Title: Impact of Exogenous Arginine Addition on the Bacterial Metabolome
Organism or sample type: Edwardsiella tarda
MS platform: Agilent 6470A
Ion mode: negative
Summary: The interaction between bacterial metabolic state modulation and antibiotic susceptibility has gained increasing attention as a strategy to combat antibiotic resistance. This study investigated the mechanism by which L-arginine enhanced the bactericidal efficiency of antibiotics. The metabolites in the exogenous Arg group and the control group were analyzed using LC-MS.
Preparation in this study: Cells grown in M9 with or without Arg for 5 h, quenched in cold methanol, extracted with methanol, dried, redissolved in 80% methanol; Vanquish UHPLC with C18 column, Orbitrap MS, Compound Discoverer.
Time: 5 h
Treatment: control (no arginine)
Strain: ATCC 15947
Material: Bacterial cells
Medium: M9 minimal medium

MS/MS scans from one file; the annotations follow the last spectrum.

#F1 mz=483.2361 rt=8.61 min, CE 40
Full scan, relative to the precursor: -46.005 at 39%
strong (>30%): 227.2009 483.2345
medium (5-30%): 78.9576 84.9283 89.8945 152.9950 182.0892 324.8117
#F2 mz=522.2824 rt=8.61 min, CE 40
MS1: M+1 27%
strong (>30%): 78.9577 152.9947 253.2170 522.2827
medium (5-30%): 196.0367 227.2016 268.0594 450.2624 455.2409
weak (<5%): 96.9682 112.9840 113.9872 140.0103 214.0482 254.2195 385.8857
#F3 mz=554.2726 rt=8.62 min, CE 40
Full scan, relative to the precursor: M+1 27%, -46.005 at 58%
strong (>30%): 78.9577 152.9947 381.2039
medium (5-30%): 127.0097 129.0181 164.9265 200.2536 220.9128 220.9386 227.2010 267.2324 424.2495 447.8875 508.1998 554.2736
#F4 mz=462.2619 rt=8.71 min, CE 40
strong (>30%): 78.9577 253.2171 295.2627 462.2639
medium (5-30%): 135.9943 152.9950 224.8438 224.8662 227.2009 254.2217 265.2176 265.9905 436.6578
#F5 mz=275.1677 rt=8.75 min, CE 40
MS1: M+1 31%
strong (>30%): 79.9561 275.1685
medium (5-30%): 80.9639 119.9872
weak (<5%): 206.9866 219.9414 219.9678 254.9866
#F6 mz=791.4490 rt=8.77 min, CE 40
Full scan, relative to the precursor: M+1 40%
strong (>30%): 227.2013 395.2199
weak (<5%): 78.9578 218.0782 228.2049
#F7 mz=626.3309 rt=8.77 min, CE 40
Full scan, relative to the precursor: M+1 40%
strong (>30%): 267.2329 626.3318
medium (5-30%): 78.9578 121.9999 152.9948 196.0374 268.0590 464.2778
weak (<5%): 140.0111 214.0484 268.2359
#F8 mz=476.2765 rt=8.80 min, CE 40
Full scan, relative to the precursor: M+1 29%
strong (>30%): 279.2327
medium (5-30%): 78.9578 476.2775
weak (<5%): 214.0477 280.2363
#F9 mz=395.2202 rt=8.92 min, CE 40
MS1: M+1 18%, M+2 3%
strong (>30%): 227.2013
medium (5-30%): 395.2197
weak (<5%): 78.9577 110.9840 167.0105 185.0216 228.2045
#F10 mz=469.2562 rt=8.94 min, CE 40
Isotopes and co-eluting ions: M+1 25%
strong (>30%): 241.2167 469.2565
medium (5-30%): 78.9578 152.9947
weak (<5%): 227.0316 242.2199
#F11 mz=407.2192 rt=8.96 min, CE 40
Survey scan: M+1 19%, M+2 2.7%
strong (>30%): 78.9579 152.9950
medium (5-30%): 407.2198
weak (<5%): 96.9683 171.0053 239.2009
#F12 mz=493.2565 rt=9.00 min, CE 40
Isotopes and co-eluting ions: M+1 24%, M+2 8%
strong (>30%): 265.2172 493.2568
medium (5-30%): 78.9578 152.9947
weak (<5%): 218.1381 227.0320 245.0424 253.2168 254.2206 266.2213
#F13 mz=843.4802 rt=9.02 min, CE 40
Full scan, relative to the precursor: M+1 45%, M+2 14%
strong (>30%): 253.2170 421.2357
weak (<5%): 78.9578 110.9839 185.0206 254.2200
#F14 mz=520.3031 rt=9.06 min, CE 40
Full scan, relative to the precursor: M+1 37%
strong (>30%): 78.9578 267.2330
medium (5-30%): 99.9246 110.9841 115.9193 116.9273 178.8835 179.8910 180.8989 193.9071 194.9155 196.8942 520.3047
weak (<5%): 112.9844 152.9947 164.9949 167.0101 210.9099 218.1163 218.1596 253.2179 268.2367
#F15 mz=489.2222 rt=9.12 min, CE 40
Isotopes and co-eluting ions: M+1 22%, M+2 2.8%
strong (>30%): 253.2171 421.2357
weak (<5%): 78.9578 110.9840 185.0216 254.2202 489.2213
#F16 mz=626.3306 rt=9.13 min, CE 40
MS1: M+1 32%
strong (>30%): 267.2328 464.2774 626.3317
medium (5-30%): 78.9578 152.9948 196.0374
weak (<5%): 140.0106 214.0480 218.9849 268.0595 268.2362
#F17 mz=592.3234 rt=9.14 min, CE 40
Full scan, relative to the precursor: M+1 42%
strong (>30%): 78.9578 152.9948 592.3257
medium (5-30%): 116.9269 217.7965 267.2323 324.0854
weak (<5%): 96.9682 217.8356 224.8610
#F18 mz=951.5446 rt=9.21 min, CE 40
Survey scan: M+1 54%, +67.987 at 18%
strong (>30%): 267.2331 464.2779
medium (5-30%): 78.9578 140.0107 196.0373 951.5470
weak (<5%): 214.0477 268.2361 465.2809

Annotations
F1 (483.2361): The ion is C21H40O10P-. Class: Glycerophospholipids.
Peaks: m/z 78.9576 O3P- | m/z 152.9950 C3H6O5P- | m/z 227.2009 C14H27O2- | m/z 483.2345 C21H40O10P- precursor
F2 (522.2824): Lipid LPS 18:1 (C24H46NO9P, [M-H]-); chains and positions are not fixed.
Peaks: m/z 78.9577 O3P- | m/z 140.0103 C2H7NO4P- | m/z 152.9947 C3H6O5P- | m/z 196.0367 C5H11NO5P- | m/z 227.2016 C14H27O2- | m/z 253.2170 C16H29O2- | m/z 450.2624 C21H41NO7P- (loss of C3H4O2) | m/z 455.2409 C20H40O9P- (loss of C4H5N) | m/z 522.2827 C24H45NO9P- precursor
F3 (554.2726): The ion is C24H45NO11P-. Class: Glycerophospholipids.
Peaks: m/z 78.9577 O3P- | m/z 129.0181 C5H5O4- | m/z 152.9947 C3H6O5P- | m/z 227.2010 C14H27O2- | m/z 267.2324 C17H31O2- | m/z 381.2039 C17H34O7P- | m/z 554.2736 C24H45NO11P- precursor
F4 (462.2619): The ion is C22H41NO7P-. Another ion of the same compound would help confirm this.
Peaks: m/z 78.9577 O3P- | m/z 152.9950 C3H6O5P- | m/z 227.2009 C14H27O2- | m/z 253.2171 C16H29O2- | m/z 265.2176 C17H29O2- | m/z 295.2627 C19H35O2- | m/z 462.2639 C22H41NO7P- precursor
F5 (275.1677): Ion C14H27O3S-, likely [M-H]- of C14H28O3S; structure open. Class: Organic sulfonic acids and derivatives.
Candidates for C14H28O3S [M-H]-, with the chance of each: tetradec-1-ene-1-sulfonic acid, CCCCCCCCCCCCC=CS(=O)(=O)O 44% | none of these 56%
Peaks: m/z 80.9639 HO3S- | m/z 275.1685 C14H27O3S- precursor
F6 (791.4490): The ion is C36H73O14P2-. Class: Glycerophospholipids. Another ion of the same compound would help confirm this.
Peaks: m/z 227.2013 C14H27O2-
F7 (626.3309): Ion C28H53NO12P-, likely [M-H]- of C28H54NO12P; structure open. Class: Glycerophospholipids.
Peaks: m/z 78.9578 O3P- | m/z 121.9999 C2H5NO3P- | m/z 152.9948 C3H6O5P- | m/z 196.0374 C5H11NO5P- | m/z 267.2329 C17H31O2- | m/z 464.2778 C22H43NO7P- | m/z 626.3318 C28H53NO12P- precursor
F8 (476.2765): Lipid: LPE 18:2 (C23H44NO7P, [M-H]-).
Peaks: m/z 78.9578 O3P- | m/z 279.2327 C18H31O2- | m/z 476.2775 C23H43NO7P- precursor
F9 (395.2202): The ion is C18H36O7P-. Class: Glycerophospholipids.
Peaks: m/z 227.2013 C14H27O2- | m/z 395.2197 C18H36O7P- precursor
F10 (469.2562): [M-H]- of LPG 15:0, C21H43O9P (rule-based lipid annotation).
Peaks: m/z 78.9578 O3P- | m/z 152.9947 C3H6O5P- | m/z 241.2167 C15H29O2- | m/z 469.2565 C21H42O9P- precursor
F11 (407.2192): The ion is C19H36O7P-. Class: Glycerophospholipids.
Peaks: m/z 78.9579 O3P- | m/z 96.9683 H2O4P- | m/z 152.9950 C3H6O5P- | m/z 407.2198 C19H36O7P- precursor
F12 (493.2565): [M-H]- of LPG 17:2, C23H43O9P (rule-based lipid annotation).
Peaks: m/z 78.9578 O3P- | m/z 152.9947 C3H6O5P- | m/z 265.2172 C17H29O2- | m/z 493.2568 C23H42O9P- precursor
F13 (843.4802): The ion is C40H77O14P2-. Class: Glycerophospholipids. Another ion of the same compound would help confirm this.
Peaks: m/z 253.2170 C16H29O2-
F14 (520.3031): Ion C25H47NO8P-, likely [M-H]- of C25H48NO8P; structure open. Class: Glycerophospholipids.
Candidates for C25H48NO8P [M-H]-, with the chance of each: CCCCCCCC=CCCCCCCCC(=O)OCC(O)COP(=O)(O)OCCNC(=O)CC 18% | none of these 82%
Peaks: m/z 78.9578 O3P- | m/z 110.9841 CH4O4P- | m/z 152.9947 C3H6O5P- | m/z 267.2330 C17H31O2- | m/z 520.3047 C25H47NO8P- precursor
F15 (489.2222): Ion C21H39NaO9P-, likely [M-H+HCOONa]- of C20H39O7P; structure open. Class: Glycerophospholipids. Another ion of the same compound would help confirm this.
Peaks: m/z 253.2171 C16H29O2- | m/z 421.2357 C20H38O7P- (loss of CHNaO2) | m/z 489.2213 C21H39NaO9P- precursor
F16 (626.3306): Ion C28H53NO12P-, likely [M-H]- of C28H54NO12P; structure open. Class: Glycerophospholipids.
Peaks: m/z 78.9578 O3P- | m/z 140.0106 C2H7NO4P- | m/z 152.9948 C3H6O5P- | m/z 196.0374 C5H11NO5P- | m/z 267.2328 C17H31O2- | m/z 464.2774 C22H43NO7P- | m/z 626.3317 C28H53NO12P- precursor
F17 (592.3234): Ion C28H51NO10P-, likely [M-H]- of C28H52NO10P; structure open. Class: Glycerophospholipids.
Candidates for C28H52NO10P [M-H]-, with the chance of each: CCCCCCCC=CCCCCCCCC(=O)OCC(O)COP(=O)(O)OCC(NC(=O)CCCC)C(=O)O 45% | CCCCCCCC=CCCCCCCCC(=O)NC(COP(=O)(O)OCC(O)COC(=O)CCCC)C(=O)O 4% | none of these 51%
Peaks: m/z 78.9578 O3P- | m/z 152.9948 C3H6O5P- | m/z 267.2323 C17H31O2- | m/z 592.3257 C28H51NO10P- precursor
F18 (951.5446): The ion is C44H86N2NaO14P2-. Another ion of the same compound would help confirm this.
Peaks: m/z 78.9578 O3P- | m/z 267.2331 C17H31O2- | m/z 951.5470 C44H86N2NaO14P2- precursor
